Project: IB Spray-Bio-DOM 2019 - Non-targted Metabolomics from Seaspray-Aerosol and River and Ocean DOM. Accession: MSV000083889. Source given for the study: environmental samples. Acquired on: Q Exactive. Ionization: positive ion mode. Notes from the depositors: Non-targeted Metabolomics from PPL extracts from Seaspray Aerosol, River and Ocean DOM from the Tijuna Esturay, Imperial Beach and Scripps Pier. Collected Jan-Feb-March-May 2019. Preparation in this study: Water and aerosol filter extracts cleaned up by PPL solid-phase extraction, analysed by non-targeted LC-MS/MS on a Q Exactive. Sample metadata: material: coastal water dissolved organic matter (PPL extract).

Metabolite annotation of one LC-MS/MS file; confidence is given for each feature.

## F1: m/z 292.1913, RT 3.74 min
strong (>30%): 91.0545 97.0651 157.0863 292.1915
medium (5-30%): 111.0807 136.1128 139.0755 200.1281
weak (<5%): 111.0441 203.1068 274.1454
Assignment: Best ion formula, uncertain: C17H26NO3+. Class: Benzene and substituted derivatives.
Peak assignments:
- m/z 292.1915 precursor
- m/z 200.1281 C10H18NO3+ (C7H8 lost)
- m/z 157.0863 C8H13O3+ (C9H13N lost)
- m/z 139.0755 C8H11O2+ (C9H15NO lost)
- m/z 136.1128 C9H14N+ (C8H12O3 lost)
- m/z 111.0807 C7H11O+ (C10H15NO2 lost)
- m/z 111.0441 C6H7O2+ (C11H19NO lost)
- m/z 97.0651 C6H9O+ (C11H17NO2 lost)
- m/z 91.0545 C7H7+

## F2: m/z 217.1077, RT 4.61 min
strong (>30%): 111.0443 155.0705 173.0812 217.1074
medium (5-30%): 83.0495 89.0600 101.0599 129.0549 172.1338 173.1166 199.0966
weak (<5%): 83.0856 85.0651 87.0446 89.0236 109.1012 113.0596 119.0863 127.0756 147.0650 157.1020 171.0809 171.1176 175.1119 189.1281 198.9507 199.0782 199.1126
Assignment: Composition C10H17O5+; not identified further.
Peak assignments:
- m/z 217.1074 precursor
- m/z 199.0966 C10H15O4+ (H2O lost)
- m/z 173.1166 C9H17O3+ (CO2 lost)
- m/z 173.0812 C8H13O4+ (C2H4O lost)
- m/z 155.0705 C8H11O3+ (C2H6O2 lost)
- m/z 129.0549 C6H9O3+ (C4H8O2 lost)
- m/z 127.0756 C7H11O2+ (C3H6O3 lost)
- m/z 111.0443 C6H7O2+ (C4H10O3 lost)
- m/z 101.0599 C5H9O2+ (C5H8O3 lost)
- m/z 89.0600 C4H9O2+ (C6H8O3 lost)
- m/z 83.0495 C5H7O+ (C5H10O4 lost)

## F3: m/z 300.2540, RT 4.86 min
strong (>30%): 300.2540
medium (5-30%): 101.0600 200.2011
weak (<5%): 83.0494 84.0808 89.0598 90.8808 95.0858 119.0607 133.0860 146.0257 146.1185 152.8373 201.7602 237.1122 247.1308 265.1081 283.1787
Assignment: Composition C17H34NO3+; not identified further.
Peak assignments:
- m/z 300.2540 precursor
- m/z 200.2011 C12H26NO+ (C5H8O2 lost)
- m/z 146.1185 C7H16NO2+ (C10H18O lost)
- m/z 101.0600 C5H9O2+ (C12H25NO lost)
- m/z 83.0494 C5H7O+

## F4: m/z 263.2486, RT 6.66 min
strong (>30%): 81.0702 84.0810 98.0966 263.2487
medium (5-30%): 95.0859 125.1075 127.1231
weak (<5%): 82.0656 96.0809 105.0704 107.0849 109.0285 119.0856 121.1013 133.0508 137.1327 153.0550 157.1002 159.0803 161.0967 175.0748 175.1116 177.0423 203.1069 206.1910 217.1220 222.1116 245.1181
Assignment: Composition C17H31N2+; not identified further.
Peak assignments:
- m/z 263.2487 precursor
- m/z 137.1327 C10H17+ (C7H14N2 lost)
- m/z 127.1231 C7H15N2+ (C10H16 lost)
- m/z 125.1075 C7H13N2+ (C10H18 lost)
- m/z 98.0966 C6H12N+ (C11H19N lost)
- m/z 95.0859 C7H11+ (C10H20N2 lost)
- m/z 84.0810 C5H10N+ (C12H21N lost)
- m/z 81.0702 C6H9+ (C11H22N2 lost)

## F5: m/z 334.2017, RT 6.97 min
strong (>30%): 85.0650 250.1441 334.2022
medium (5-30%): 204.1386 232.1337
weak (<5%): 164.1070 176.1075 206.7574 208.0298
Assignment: Composition C19H28NO4+; not identified further.
Peak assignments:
- m/z 334.2022 precursor
- m/z 250.1441 C14H20NO3+ (C5H8O lost)
- m/z 232.1337 C14H18NO2+ (C5H10O2 lost)
- m/z 204.1386 C13H18NO+ (C6H10O3 lost)
- m/z 85.0650 C5H9O+

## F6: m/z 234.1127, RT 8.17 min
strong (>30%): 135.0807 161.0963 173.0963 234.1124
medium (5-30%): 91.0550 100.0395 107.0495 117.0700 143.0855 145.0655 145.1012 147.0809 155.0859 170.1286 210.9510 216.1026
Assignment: Ion C13H16NO3+, likely [M+H]+ of C13H15NO3; structure open. Class: Phenol ethers.
Peak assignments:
- m/z 234.1124 precursor
- m/z 216.1026 C13H14NO2+ (H2O lost)
- m/z 173.0963 C12H13O+ (CH3NO2 lost)
- m/z 161.0963 C11H13O+ (C2H3NO2 lost)
- m/z 155.0859 C12H11+ (CH5NO3 lost)
- m/z 147.0809 C10H11O+ (C3H5NO2 lost)
- m/z 145.1012 C11H13+ (C2H3NO3 lost)
- m/z 145.0655 C10H9O+ (C3H7NO2 lost)
- m/z 143.0855 C11H11+ (C2H5NO3 lost)
- m/z 135.0807 C9H11O+ (C4H5NO2 lost)
- m/z 117.0700 C9H9+ (C4H7NO3 lost)
- m/z 107.0495 C7H7O+ (C6H9NO2 lost)
- m/z 100.0395 C4H6NO2+ (C9H10O lost)
- m/z 91.0550 C7H7+ (C6H9NO3 lost)

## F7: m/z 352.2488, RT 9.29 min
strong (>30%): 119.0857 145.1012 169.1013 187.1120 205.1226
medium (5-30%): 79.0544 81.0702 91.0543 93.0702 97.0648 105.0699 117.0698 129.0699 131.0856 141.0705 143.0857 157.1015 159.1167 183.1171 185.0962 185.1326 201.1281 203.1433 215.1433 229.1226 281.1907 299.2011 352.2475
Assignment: Ion C20H34NO4+, likely [M+NH4]+ of C20H30O4; structure open.
Peak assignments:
- m/z 352.2475 precursor
- m/z 299.2011 C20H27O2+ (2 H2O + NH3 lost)
- m/z 281.1907 C20H25O+ (H9NO3 lost)
- m/z 205.1226 C13H17O2+ (C7H17NO2 lost)
- m/z 203.1433 C14H19O+ (C6H15NO3 lost)
- m/z 187.1120 C13H15O+ (C7H19NO3 lost)
- m/z 185.1326 C14H17+ (C6H17NO4 lost)
- m/z 185.0962 C13H13O+ (C7H21NO3 lost)
- m/z 183.1171 C14H15+ (C6H19NO4 lost)
- m/z 169.1013 C13H13+ (C7H21NO4 lost)
- m/z 159.1167 C12H15+ (C8H19NO4 lost)
- m/z 157.1015 C12H13+ (C8H21NO4 lost)
- m/z 145.1012 C11H13+
- m/z 143.0857 C11H11+
- m/z 141.0705 C11H9+
- m/z 131.0856 C10H11+
- m/z 129.0699 C10H9+
- m/z 119.0857 C9H11+
- m/z 117.0698 C9H9+
- m/z 105.0699 C8H9+
- m/z 97.0648 C6H9O+
- m/z 93.0702 C7H9+
- m/z 91.0543 C7H7+
- m/z 81.0702 C6H9+
- m/z 79.0544 C6H7+

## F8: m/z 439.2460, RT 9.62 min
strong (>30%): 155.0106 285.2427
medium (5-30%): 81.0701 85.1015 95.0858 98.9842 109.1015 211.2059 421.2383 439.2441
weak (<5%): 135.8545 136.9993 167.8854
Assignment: Composition C20H40O8P+; not identified further.
Peak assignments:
- m/z 439.2441 precursor
- m/z 285.2427 C17H33O3+ (C3H7O5P lost)
- m/z 211.2059 C14H27O+
- m/z 155.0106 C3H8O5P+
- m/z 136.9993 C3H6O4P+
- m/z 109.1015 C8H13+
- m/z 98.9842 H4O4P+
- m/z 95.0858 C7H11+
- m/z 85.1015 C6H13+
- m/z 81.0701 C6H9+

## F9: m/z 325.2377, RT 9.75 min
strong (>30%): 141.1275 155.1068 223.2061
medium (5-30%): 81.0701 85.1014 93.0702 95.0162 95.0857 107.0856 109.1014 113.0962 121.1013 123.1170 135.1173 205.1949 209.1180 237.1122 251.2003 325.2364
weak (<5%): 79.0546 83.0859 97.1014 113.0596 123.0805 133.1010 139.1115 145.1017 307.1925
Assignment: Best ion formula, uncertain: C19H33O4+.
Peak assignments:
- m/z 325.2364 precursor
- m/z 251.2003 C16H27O2+ (C3H6O2 lost)
- m/z 223.2061 C15H27O+ (C4H6O3 lost)
- m/z 209.1180 C12H17O3+ (C7H16O lost)
- m/z 205.1949 C15H25+ (C4H8O4 lost)
- m/z 155.1068 C9H15O2+ (C10H18O2 lost)
- m/z 141.1275 C9H17O+ (C10H16O3 lost)
- m/z 135.1173 C10H15+ (C9H18O4 lost)
- m/z 123.1170 C9H15+
- m/z 123.0805 C8H11O+
- m/z 121.1013 C9H13+
- m/z 113.0962 C7H13O+
- m/z 109.1014 C8H13+
- m/z 107.0856 C8H11+
- m/z 95.0857 C7H11+
- m/z 93.0702 C7H9+
- m/z 85.1014 C6H13+
- m/z 81.0701 C6H9+

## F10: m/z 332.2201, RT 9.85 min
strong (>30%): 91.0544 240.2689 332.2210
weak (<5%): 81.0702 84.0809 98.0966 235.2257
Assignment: Composition C18H31NNaO3+; not identified further. Another ion of the same compound would help confirm this.
Peak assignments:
- m/z 332.2210 precursor
- m/z 91.0544 C7H7+

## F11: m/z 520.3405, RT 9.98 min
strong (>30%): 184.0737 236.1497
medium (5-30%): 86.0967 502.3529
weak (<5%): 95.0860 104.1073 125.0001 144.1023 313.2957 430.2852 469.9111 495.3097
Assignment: LPC 18:2, C26H50NO7P, [M+H]+; lysophosphatidylcholine by its class-specific fragments.
Peak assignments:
- m/z 184.0737 C5H15NO4P+
- m/z 125.0001 C2H6O4P+
- m/z 86.0967 C5H12N+

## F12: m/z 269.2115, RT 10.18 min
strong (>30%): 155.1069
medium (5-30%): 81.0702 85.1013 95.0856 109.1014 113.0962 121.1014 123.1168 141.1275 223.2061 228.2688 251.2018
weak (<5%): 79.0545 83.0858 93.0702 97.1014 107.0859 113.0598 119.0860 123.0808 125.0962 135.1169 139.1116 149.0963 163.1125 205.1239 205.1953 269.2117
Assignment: Composition C16H29O3+; not identified further.
Peak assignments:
- m/z 269.2117 precursor
- m/z 251.2018 C16H27O2+ (H2O lost)
- m/z 223.2061 C15H27O+ (CH2O2 lost)
- m/z 155.1069 C9H15O2+ (C7H14O lost)
- m/z 141.1275 C9H17O+ (C7H12O2 lost)
- m/z 125.0962 C8H13O+ (C8H16O2 lost)
- m/z 123.1168 C9H15+ (C7H14O3 lost)
- m/z 121.1014 C9H13+ (C7H16O3 lost)
- m/z 113.0962 C7H13O+ (C9H16O2 lost)
- m/z 109.1014 C8H13+ (C8H16O3 lost)
- m/z 95.0856 C7H11+ (C9H18O3 lost)
- m/z 85.1013 C6H13+ (C10H16O3 lost)
- m/z 81.0702 C6H9+ (C10H20O3 lost)

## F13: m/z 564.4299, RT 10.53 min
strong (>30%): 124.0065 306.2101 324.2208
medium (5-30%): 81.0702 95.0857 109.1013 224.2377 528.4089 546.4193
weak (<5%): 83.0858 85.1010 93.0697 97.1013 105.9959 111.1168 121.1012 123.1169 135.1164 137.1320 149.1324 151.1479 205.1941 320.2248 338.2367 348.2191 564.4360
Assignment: Ion C30H62NO6S+, likely [M+H]+ of C30H61NO6S; structure open. Class: Fatty Acyls.
Ranked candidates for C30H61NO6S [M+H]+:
- CCCCCCCCCCCCCC(O)C(=O)NC(CS(=O)(=O)O)C(O)CCCCCCCCCCCC (0.13)
- something else (0.87)
Peak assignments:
- m/z 564.4360 precursor
- m/z 546.4193 C30H60NO5S+ (H2O lost)
- m/z 528.4089 C30H58NO4S+ (2 H2O lost)
- m/z 324.2208 C15H34NO4S+
- m/z 306.2101 C15H32NO3S+
- m/z 224.2377 C15H30N+
- m/z 124.0065 C2H6NO3S+
- m/z 123.1169 C9H15+
- m/z 109.1013 C8H13+
- m/z 97.1013 C7H13+
- m/z 95.0857 C7H11+
- m/z 83.0858 C6H11+
- m/z 81.0702 C6H9+

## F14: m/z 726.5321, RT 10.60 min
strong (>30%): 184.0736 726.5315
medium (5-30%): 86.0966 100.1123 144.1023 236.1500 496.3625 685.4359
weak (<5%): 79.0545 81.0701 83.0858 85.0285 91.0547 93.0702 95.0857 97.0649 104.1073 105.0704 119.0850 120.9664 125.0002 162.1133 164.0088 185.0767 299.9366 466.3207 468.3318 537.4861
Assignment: Fragments are those of a DGTS or DGTA betaine lipid. Mass fits DGTS 34:7, C44H71NO7, as [M+H]+.
Peak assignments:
- m/z 726.5315 precursor
- m/z 496.3625 C28H50NO6+
- m/z 236.1500 C10H22NO5+
- m/z 144.1023 C7H14NO2+
- m/z 100.1123 C6H14N+
- m/z 95.0857 C7H11+
- m/z 93.0702 C7H9+
- m/z 81.0701 C6H9+
- m/z 79.0545 C6H7+

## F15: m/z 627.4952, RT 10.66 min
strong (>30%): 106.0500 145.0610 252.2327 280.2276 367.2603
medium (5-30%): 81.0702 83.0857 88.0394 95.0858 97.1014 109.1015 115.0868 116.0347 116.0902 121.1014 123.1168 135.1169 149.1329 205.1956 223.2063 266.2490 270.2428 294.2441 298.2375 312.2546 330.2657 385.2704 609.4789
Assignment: Ion C35H67N2O7+, likely [M+H]+ of C35H66N2O7; structure open. Class: Carboxylic acids and derivatives.
Ranked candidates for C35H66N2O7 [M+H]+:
- CC(C)CCCCCCCCCCCC(=O)OC(CCCCCCCCCC(C)C)CC(=O)NCC(=O)NC(CO)C(=O)O (in silico) (0.11)
- CCCCCCCCCCCCCCC(=O)OC(CCCCCCC)CCCCCCC(=O)NCC(=O)NC(CO)C(=O)O (0.07)
- something else (0.82)
Peak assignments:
- m/z 385.2704 C20H37N2O5+
- m/z 367.2603 C20H35N2O4+
- m/z 312.2546 C18H34NO3+
- m/z 298.2375 C17H32NO3+
- m/z 294.2441 C18H32NO2+
- m/z 280.2276 C17H30NO2+
- m/z 270.2428 C16H32NO2+
- m/z 266.2490 C17H32NO+
- m/z 252.2327 C16H30NO+
- m/z 223.2063 C15H27O+
- m/z 205.1956 C15H25+
- m/z 149.1329 C11H17+
- m/z 145.0610 C5H9N2O3+
- m/z 135.1169 C10H15+
- m/z 123.1168 C9H15+
- m/z 121.1014 C9H13+
- m/z 116.0347 C4H6NO3+
- m/z 115.0868 C5H11N2O+
- m/z 109.1015 C8H13+
- m/z 106.0500 C3H8NO3+
- m/z 97.1014 C7H13+
- m/z 95.0858 C7H11+
- m/z 88.0394 C3H6NO2+
- m/z 83.0857 C6H11+
- m/z 81.0702 C6H9+

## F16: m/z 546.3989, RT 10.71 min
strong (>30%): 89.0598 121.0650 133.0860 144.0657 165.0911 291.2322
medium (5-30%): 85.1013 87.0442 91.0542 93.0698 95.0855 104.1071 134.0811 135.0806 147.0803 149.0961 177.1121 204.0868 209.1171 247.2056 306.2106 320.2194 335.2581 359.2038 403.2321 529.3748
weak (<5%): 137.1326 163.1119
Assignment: Composition C29H56NO8+; not identified further.
Peak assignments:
- m/z 529.3748 C29H53O8+ (NH3 lost)
- m/z 403.2321 C20H35O8+ (C9H21N lost)
- m/z 291.2322 C19H31O2+
- m/z 247.2056 C17H27O+
- m/z 209.1171 C12H17O3+
- m/z 204.0868 C8H14NO5+
- m/z 165.0911 C10H13O2+
- m/z 163.1119 C11H15O+
- m/z 149.0961 C10H13O+
- m/z 147.0803 C10H11O+
- m/z 137.1326 C10H17+
- m/z 135.0806 C9H11O+
- m/z 121.0650 C8H9O+
- m/z 95.0855 C7H11+
- m/z 93.0698 C7H9+
- m/z 91.0542 C7H7+
- m/z 87.0442 C4H7O2+
- m/z 85.1013 C6H13+

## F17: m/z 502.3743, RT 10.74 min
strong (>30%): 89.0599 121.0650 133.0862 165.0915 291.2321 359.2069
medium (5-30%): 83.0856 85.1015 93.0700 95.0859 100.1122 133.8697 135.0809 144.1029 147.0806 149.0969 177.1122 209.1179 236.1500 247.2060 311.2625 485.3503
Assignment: Composition C27H52NO7+; not identified further. Class: Benzene and substituted derivatives.
Peak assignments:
- m/z 359.2069 C18H31O7+ (C9H21N lost)
- m/z 247.2060 C17H27O+
- m/z 236.1500 C10H22NO5+
- m/z 209.1179 C12H17O3+
- m/z 165.0915 C10H13O2+
- m/z 149.0969 C10H13O+
- m/z 147.0806 C10H11O+
- m/z 135.0809 C9H11O+
- m/z 121.0650 C8H9O+
- m/z 95.0859 C7H11+
- m/z 93.0700 C7H9+
- m/z 85.1015 C6H13+
- m/z 83.0856 C6H11+

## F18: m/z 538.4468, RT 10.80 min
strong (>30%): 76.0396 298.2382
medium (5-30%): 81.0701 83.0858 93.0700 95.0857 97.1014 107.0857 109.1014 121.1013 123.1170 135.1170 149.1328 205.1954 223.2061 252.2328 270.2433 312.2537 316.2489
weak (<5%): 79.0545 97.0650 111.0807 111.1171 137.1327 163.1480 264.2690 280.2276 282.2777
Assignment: Composition C32H60NO5+; not identified further. Class: Carboxylic acids and derivatives.
Peak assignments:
- m/z 316.2489 C17H34NO4+
- m/z 312.2537 C18H34NO3+
- m/z 298.2382 C17H32NO3+
- m/z 270.2433 C16H32NO2+
- m/z 252.2328 C16H30NO+
- m/z 223.2061 C15H27O+
- m/z 205.1954 C15H25+
- m/z 149.1328 C11H17+
- m/z 135.1170 C10H15+
- m/z 123.1170 C9H15+
- m/z 121.1013 C9H13+
- m/z 111.1171 C8H15+
- m/z 109.1014 C8H13+
- m/z 107.0857 C8H11+
- m/z 97.1014 C7H13+
- m/z 95.0857 C7H11+
- m/z 93.0700 C7H9+
- m/z 83.0858 C6H11+
- m/z 81.0701 C6H9+
- m/z 76.0396 C2H6NO2+

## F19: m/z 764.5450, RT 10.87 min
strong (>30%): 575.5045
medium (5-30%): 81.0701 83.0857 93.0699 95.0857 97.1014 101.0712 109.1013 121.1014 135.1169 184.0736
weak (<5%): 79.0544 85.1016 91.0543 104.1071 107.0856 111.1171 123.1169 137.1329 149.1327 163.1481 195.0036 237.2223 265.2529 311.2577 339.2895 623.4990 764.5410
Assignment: Fragments are those of a phosphatidylglycerol (or its isomer BMP). Mass fits PG 34:2, C40H75O10P, as [M+NH4]+.
Peak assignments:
- m/z 764.5410 precursor
- m/z 575.5045 C37H67O4+ (C3H12NO6P lost)
- m/z 135.1169 C10H15+
- m/z 123.1169 C9H15+
- m/z 121.1014 C9H13+
- m/z 109.1013 C8H13+
- m/z 107.0856 C8H11+
- m/z 97.1014 C7H13+
- m/z 95.0857 C7H11+
- m/z 93.0699 C7H9+
- m/z 83.0857 C6H11+
- m/z 81.0701 C6H9+
- m/z 79.0544 C6H7+

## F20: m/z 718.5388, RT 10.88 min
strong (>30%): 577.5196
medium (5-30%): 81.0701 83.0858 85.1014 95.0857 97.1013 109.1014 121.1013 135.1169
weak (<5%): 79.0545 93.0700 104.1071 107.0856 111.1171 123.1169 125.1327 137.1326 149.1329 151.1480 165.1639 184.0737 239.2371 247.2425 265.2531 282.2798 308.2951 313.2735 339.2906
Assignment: Level 3: PE 34:1 | C39H76NO8P | [M+H]+.
Peak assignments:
- m/z 577.5196 C37H69O4+ (C2H8NO4P lost)
- m/z 135.1169 C10H15+
- m/z 123.1169 C9H15+
- m/z 121.1013 C9H13+
- m/z 109.1014 C8H13+
- m/z 97.1013 C7H13+
- m/z 95.0857 C7H11+
- m/z 85.1014 C6H13+
- m/z 83.0858 C6H11+
- m/z 81.0701 C6H9+

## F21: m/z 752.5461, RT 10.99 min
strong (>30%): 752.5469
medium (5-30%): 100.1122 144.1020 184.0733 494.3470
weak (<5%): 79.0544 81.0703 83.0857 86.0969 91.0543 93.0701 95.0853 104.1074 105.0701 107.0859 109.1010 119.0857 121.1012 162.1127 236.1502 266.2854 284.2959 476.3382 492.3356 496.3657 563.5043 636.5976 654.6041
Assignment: DGTS 36:8, C46H73NO7, [M+H]+; DGTS or DGTA betaine lipid by its class-specific fragments.
Peak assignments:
- m/z 752.5469 precursor
- m/z 563.5043 C36H67O4+ (C10H7NO3 lost)
- m/z 496.3657 C28H50NO6+
- m/z 494.3470 C28H48NO6+
- m/z 476.3382 C28H46NO5+
- m/z 284.2959 C18H38NO+
- m/z 266.2854 C18H36N+
- m/z 236.1502 C10H22NO5+
- m/z 162.1127 C7H16NO3+
- m/z 144.1020 C7H14NO2+
- m/z 121.1012 C9H13+
- m/z 119.0857 C9H11+
- m/z 109.1010 C8H13+
- m/z 107.0859 C8H11+
- m/z 105.0701 C8H9+
- m/z 100.1122 C6H14N+
- m/z 95.0853 C7H11+
- m/z 93.0701 C7H9+
- m/z 91.0543 C7H7+
- m/z 83.0857 C6H11+
- m/z 81.0703 C6H9+
- m/z 79.0544 C6H7+

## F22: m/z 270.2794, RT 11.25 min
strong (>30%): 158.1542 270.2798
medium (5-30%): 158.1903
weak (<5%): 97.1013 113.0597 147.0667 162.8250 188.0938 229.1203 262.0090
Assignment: Composition C17H36NO+; not identified further.
Ranked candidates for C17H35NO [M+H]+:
- N-octylnonanamide, CCCCCCCCNC(=O)CCCCCCCC (0.21)
- something else (0.79)
Peak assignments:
- m/z 270.2798 precursor
- m/z 158.1903 C10H24N+ (C7H12O lost)
- m/z 158.1542 C9H20NO+ (C8H16 lost)
